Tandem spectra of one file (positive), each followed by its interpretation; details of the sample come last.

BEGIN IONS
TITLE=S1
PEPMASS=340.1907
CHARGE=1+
340.191 83 precursor
255.102 3
227.106 6 C15H15O2+
179.130 44 C11H17NO+•
178.122 3
164.107 13 C10H14NO+
161.060 31 C10H9O2+
138.091 15 C8H12NO+
131.049 71 C9H7O+
112.076 100 C6H10NO+
103.054 18 C8H7+
95.085 3
86.096 10 C5H12N+
85.089 3
84.081 14 C5H10N+
83.086 3
81.070 4
END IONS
The ion is C21H26NO3+. Class: Benzodioxoles. Elutes at 5.4 min.

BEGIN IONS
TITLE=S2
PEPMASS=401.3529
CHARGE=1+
401.353 100 precursor
384.326 28 C26H42NO+ (NH3 lost)
383.342 7 C26H43N2+ (H2O lost)
328.262 5
178.123 3
164.107 3
152.107 3
150.091 5 C9H12NO+
138.091 3
136.076 3
124.076 6 C7H10NO+
122.060 14 C7H8NO+
121.101 3
110.060 8 C6H8NO+
109.101 4 C8H13+
108.044 5 C6H6NO+
107.085 4 C8H11+
105.070 3 C8H9+
98.060 3 C5H8NO+
96.044 6 C5H6NO+
95.085 9 C7H11+
93.070 5 C7H9+
91.054 3
86.096 41 C5H12N+
84.081 80 C5H10N+
84.044 4 C4H6NO+
83.086 3
82.065 12 C5H8N+
81.070 11 C6H9+
79.054 4 C6H7+
END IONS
Ion formula probably C26H45N2O+. Elutes at 5.3 min.

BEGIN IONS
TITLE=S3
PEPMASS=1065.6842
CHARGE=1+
544.336 39
485.263 32
339.289 6
146.982 13 C2H5NaO4P+
104.107 100 C5H14NO+
86.096 16 C5H12N+
END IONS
The ion is C52H104N2NaO14P2+. Class: Glycerophospholipids. Elutes at 5.6 min.

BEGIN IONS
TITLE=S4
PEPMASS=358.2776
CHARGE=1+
358.279 8 precursor
353.200 6
341.250 100 C20H37O2S+ (NH3 lost)
335.189 34
323.241 9 C20H35OS+ (H2O + NH3 lost)
317.178 19
281.230 9 C18H33S+ (C2H7NO2 lost)
263.238 6
245.226 10 C18H29+
199.150 6
189.165 6
175.148 6 C13H19+
164.071 16
161.133 10 C12H17+
149.133 7 C11H17+
147.117 11 C11H15+
137.096 7 C9H13O+
135.117 15
133.101 18
132.044 37
123.117 9
121.101 21
119.085 12 C9H11+
111.117 6 C8H15+
109.101 27 C8H13+
107.085 16 C8H11+
105.070 8 C8H9+
97.101 25 C7H13+
95.085 46 C7H11+
93.070 22 C7H9+
91.054 15 C7H7+
87.026 6 C4H7S+
83.086 35 C6H11+
81.070 44 C6H9+
79.054 9 C6H7+
71.086 9 C5H11+
END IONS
C20H40NO2S+ fits the precursor and fragments; [M+H]+ of C20H39NO2S. Structure not assigned. Elutes at 5.4 min.

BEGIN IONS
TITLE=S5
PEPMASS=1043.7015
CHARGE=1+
522.355 51
504.344 8 C26H51NO6P+
184.073 100 C5H15NO4P+
125.000 15 C2H6O4P+
104.107 94 C5H14NO+
86.096 32 C5H12N+
END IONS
The ion is C52H105N2O14P2+. Class: Glycerophospholipids. Elutes at 5.6 min.

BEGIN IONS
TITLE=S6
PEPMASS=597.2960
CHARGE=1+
597.294 6 precursor
312.159 30 C19H22NO3+
286.144 95 C17H20NO3+
227.070 56 C14H11O3+
201.054 100 C12H9O3+
199.075 12 C13H11O2+
197.060 9 C13H9O2+
173.060 6 C11H9O2+
171.043 9 C11H7O2+
169.065 32 C12H9O+
159.044 4 C10H7O2+
143.049 9 C10H7O+
141.070 16 C11H9+
135.044 24 C8H7O2+
131.049 5 C9H7O+
115.054 9 C9H7+
112.076 34 C6H10NO+
86.097 15 C5H12N+
84.081 9 C5H10N+
END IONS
The ion is C36H41N2O6+. Class: Benzodioxoles. Elutes at 5.4 min.

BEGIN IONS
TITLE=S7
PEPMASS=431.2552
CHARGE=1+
263.236 7 C18H31O+
245.225 5 C18H29+
169.026 100 C4H10O5P+
149.096 5 C10H13O+
133.101 3
121.101 4
113.000 81 CH6O4P+
109.101 6 C8H13+
107.085 3
95.085 9 C7H11+
93.070 3
83.086 3
81.070 11 C6H9+
END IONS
The ion is C22H40O6P+. Another ion of the same compound would help confirm this. Elutes at 5.6 min.

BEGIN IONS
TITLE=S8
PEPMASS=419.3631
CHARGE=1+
401.352 100 C26H45N2O+ (H2O lost)
401.224 6
384.326 23 C26H42NO+ (H2O + NH3 lost)
383.342 5 C26H43N2+ (2 H2O lost)
359.256 5
165.091 18 C10H13O2+
122.060 7 C7H8NO+
110.060 5 C6H8NO+
108.044 3
98.060 3
96.044 4 C5H6NO+
95.085 6 C7H11+
93.070 5 C7H9+
86.096 32 C5H12N+
84.081 60 C5H10N+
82.065 8 C5H8N+
81.070 7 C6H9+
END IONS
The ion is C26H47N2O2+. Elutes at 5.4 min.

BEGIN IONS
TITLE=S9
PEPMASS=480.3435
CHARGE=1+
480.344 92 precursor
339.289 10 C21H39O3+
240.099 12 C8H19NO5P+
184.073 37 C5H15NO4P+
181.026 19 C5H10O5P+
144.080 7 C10H10N+
125.000 48 C2H6O4P+
104.107 100 C5H14NO+
98.984 4 H4O4P+
86.096 64 C5H12N+
71.073 6
END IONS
Ion C24H51NO6P+, likely [M+H]+ of C24H50NO6P; structure open. Class: Glycerophospholipids. Elutes at 5.7 min.

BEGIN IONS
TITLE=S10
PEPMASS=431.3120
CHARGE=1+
413.302 36 C22H41N2O5+ (H2O lost)
395.290 20 C22H39N2O4+ (2 H2O lost)
326.269 24 C19H36NO3+
298.274 10 C18H36NO2+
280.263 13 C18H34NO+
263.238 4 C18H31O+
251.237 16 C17H31O+
191.107 5 C12H15O2+
187.071 5 C7H11N2O4+
177.091 9 C11H13O2+
169.026 65
165.091 5 C10H13O2+
163.071 8 C5H11N2O4+
161.132 4
149.133 6 C11H17+
149.096 4
145.061 100 C5H9N2O3+
137.096 3
137.060 19 C8H9O2+
135.117 8
123.116 5
121.101 8
116.034 33 C4H6NO3+
113.000 58
111.117 3
109.101 7 C8H13+
107.085 5 C8H11+
106.050 49 C3H8NO3+
105.070 3
97.101 8 C7H13+
95.085 13 C7H11+
93.070 7 C7H9+
88.039 6 C3H6NO2+
83.086 9 C6H11+
81.070 13 C6H9+
70.029 4
END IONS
Ion C22H43N2O6+, likely [M+H]+ of C22H42N2O6; structure open. Class: Carboxylic acids and derivatives. Elutes at 5.6 min.

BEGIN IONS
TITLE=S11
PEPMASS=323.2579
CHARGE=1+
323.258 32 precursor
305.247 33 C20H33O2+ (H2O lost)
287.237 19 C20H31O+ (2 H2O lost)
269.226 10 C20H29+ (3 H2O lost)
235.169 12 C15H23O2+ (C5H12O lost)
195.137 9 C12H19O2+
191.179 10 C14H23+
181.122 10 C11H17O2+
175.148 15 C13H19+
167.107 12 C10H15O2+
163.148 42 C12H19+
163.111 14 C11H15O+
161.132 29 C12H17+
159.117 12 C12H15+
149.132 32 C11H17+
149.096 11 C10H13O+
147.117 17 C11H15+
137.132 11 C10H17+
135.117 36
133.101 19
123.117 30
121.101 67
119.085 23 C9H11+
111.080 13 C7H11O+
109.101 60 C8H13+
107.085 80 C8H11+
105.070 21 C8H9+
99.080 81 C6H11O+
97.101 17 C7H13+
95.085 98 C7H11+
93.070 58 C7H9+
91.054 8 C7H7+
85.065 28 C5H9O+
83.086 21 C6H11+
81.070 100 C6H9+
79.054 18 C6H7+
END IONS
The ion is C20H35O3+. Elutes at 5.6 min.

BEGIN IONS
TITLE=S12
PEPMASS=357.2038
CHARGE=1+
357.204 29 precursor
338.276 5
275.161 5 C15H24NaO3+ (C5H6O lost)
264.241 9
257.151 100 C15H22NaO2+
246.229 8
217.159 5 C15H21O+
189.163 10 C14H21+
175.148 11 C13H19+
175.111 4
173.132 4
161.132 7 C12H17+
161.096 3
157.101 6 C12H13+
149.132 9 C11H17+
147.116 15 C11H15+
135.117 11
133.101 16
123.117 7
123.042 16 C5H8NaO2+
121.101 18
119.086 21 C9H11+
110.104 6
109.101 20 C8H13+
107.085 17 C8H11+
105.070 10 C8H9+
97.101 6 C7H13+
97.065 4 C6H9O+
96.089 8
95.085 29 C7H11+
93.070 17 C7H9+
91.054 7 C7H7+
83.086 13 C6H11+
82.073 7
81.070 33 C6H9+
79.054 8 C6H7+
END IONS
Ion C20H30NaO4+, likely [M+Na]+ of C20H30O4; structure open. Elutes at 5.5 min.
Chance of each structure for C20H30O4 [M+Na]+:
  CC=C(C)C(=O)OC1C=C(C(=O)O)CCC=C(C)CCCC1(C)C 11%
  Lapidine, CC=C(C)C(=O)OC1CC(C)=CC(=O)C2(C)CCC(O)(C(C)C)C12 8%
  something else 81%

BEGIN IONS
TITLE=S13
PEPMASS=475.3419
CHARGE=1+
457.329 4 C29H45O4+ (H2O lost)
439.320 18 C29H43O3+ (2 H2O lost)
421.312 5
411.332 5
217.122 6 C14H17O2+
205.122 23 C13H17O2+
203.106 14 C13H15O2+
191.107 7 C12H15O2+
189.091 3
177.091 6 C11H13O2+
172.952 3
165.091 100 C10H13O2+
163.112 3
151.075 4
149.132 4
149.096 9 C10H13O+
147.117 4
137.096 11 C9H13O+
133.102 4
123.117 5
121.101 3
119.086 4 C9H11+
109.101 8 C8H13+
107.085 5 C8H11+
95.086 10 C7H11+
93.070 4
81.070 11 C6H9+
END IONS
The ion is C29H47O5+. Class: Prenol lipids. Elutes at 5.5 min.

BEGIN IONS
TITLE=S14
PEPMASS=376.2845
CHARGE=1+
376.284 63 precursor
303.195 17 C19H27O3+ (C4H11N lost)
285.184 4
163.075 16 C10H11O2+
149.059 12 C9H9O2+
147.080 3
123.044 100 C7H7O2+
107.049 9 C7H7O+
95.085 5 C7H11+
81.070 5 C6H9+
74.097 11 C4H12N+
END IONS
The ion is C23H38NO3+. Elutes at 5.6 min.

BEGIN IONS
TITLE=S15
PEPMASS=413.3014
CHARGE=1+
413.302 15 precursor
395.290 13 C22H39N2O4+ (H2O lost)
189.128 3
187.071 3
175.112 5 C12H15O+
145.061 100 C5H9N2O3+
135.080 4 C9H11O+
116.034 42 C4H6NO3+
95.086 3
81.070 3
70.029 5 C3H4NO+
END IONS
The ion is C22H41N2O5+. Class: Carboxylic acids and derivatives. Elutes at 5.4 min.

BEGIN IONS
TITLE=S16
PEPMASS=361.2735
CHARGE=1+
361.274 13 precursor
301.252 28 C21H33O+ (C2H4O2 lost)
283.242 100 C21H31+ (C2H6O3 lost)
245.226 57 C18H29+
243.211 9 C18H27+
213.163 10 C16H21+
201.164 9 C15H21+
199.148 15 C15H19+
187.148 8 C14H19+
185.132 22 C14H17+
175.148 10 C13H19+
173.132 10 C13H17+
171.117 32 C13H15+
163.148 8 C12H19+
161.132 19 C12H17+
159.117 17 C12H15+
157.101 19 C12H13+
149.096 13 C10H13O+
147.117 20 C11H15+
145.101 33 C11H13+
143.085 14 C11H11+
135.117 12
133.101 34
131.085 43 C10H11+
129.070 19 C10H9+
121.101 36
119.085 31 C9H11+
117.070 20 C9H9+
109.101 27 C8H13+
107.085 18 C8H11+
105.070 29 C8H9+
95.085 64 C7H11+
93.070 33 C7H9+
91.054 32 C7H7+
81.070 48 C6H9+
79.054 25 C6H7+
END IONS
The ion is C23H37O3+. Elutes at 5.7 min.

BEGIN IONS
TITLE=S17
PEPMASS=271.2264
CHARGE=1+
271.226 29 precursor
253.217 8 C16H29O2+ (H2O lost)
235.205 19 C16H27O+ (2 H2O lost)
225.221 18 C15H29O+ (CH2O2 lost)
217.195 39 C16H25+ (3 H2O lost)
175.148 14 C13H19+ (C3H12O3 lost)
161.132 27
159.117 7
153.127 7 C10H17O+
151.148 9 C11H19+
151.112 7
149.132 11 C11H17+
147.117 19 C11H15+
145.101 9 C11H13+
141.127 7 C9H17O+
139.039 7
137.132 9 C10H17+
135.117 14
133.101 22
123.117 26
121.101 21
119.085 21 C9H11+
113.096 94 C7H13O+
111.117 16 C8H15+
109.101 39 C8H13+
107.085 29 C8H11+
105.070 14 C8H9+
97.101 34 C7H13+
95.085 70 C7H11+
93.070 13 C7H9+
91.054 12 C7H7+
85.101 100 C6H13+
83.086 35 C6H11+
81.070 56 C6H9+
79.054 16 C6H7+
73.065 16 C4H9O+
END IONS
Ion C16H31O3+, likely [M+H]+ of C16H30O3; structure open. Class: Fatty Acyls. Elutes at 5.6 min.
Chance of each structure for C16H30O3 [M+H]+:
  10-keto palmitic acid, CCCCCCC(=O)CCCCCCCCC(=O)O 30%
  something else 70%

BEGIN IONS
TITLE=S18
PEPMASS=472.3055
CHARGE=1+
472.305 76 precursor
454.291 4
372.254 3
196.060 100 C9H10NO4+
178.050 68 C9H8NO3+
160.039 11 C9H6NO2+
153.042 7
134.060 22 C8H8NO+
132.044 11 C8H6NO+
95.085 3
81.070 3
END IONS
Precursor ion composition C28H42NO5+; no structure assigned. Elutes at 5.5 min.

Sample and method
Organisms in the study include: Homo sapiens, Solanum lycopersicum
Instrument: Q Exactive
Study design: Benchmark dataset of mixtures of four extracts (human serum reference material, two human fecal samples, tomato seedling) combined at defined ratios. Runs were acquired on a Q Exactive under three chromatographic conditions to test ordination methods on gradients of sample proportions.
Material: mixture of extracts
Group: mixture percent fecal 1_fecal 2_tomato_serum: 40_20_20_20
Extract: 70/30 methanol/water, SPE
Method: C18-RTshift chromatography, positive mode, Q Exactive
Title: Gradient benchmark dataset for ordination methods (q-Orbitrap data only)
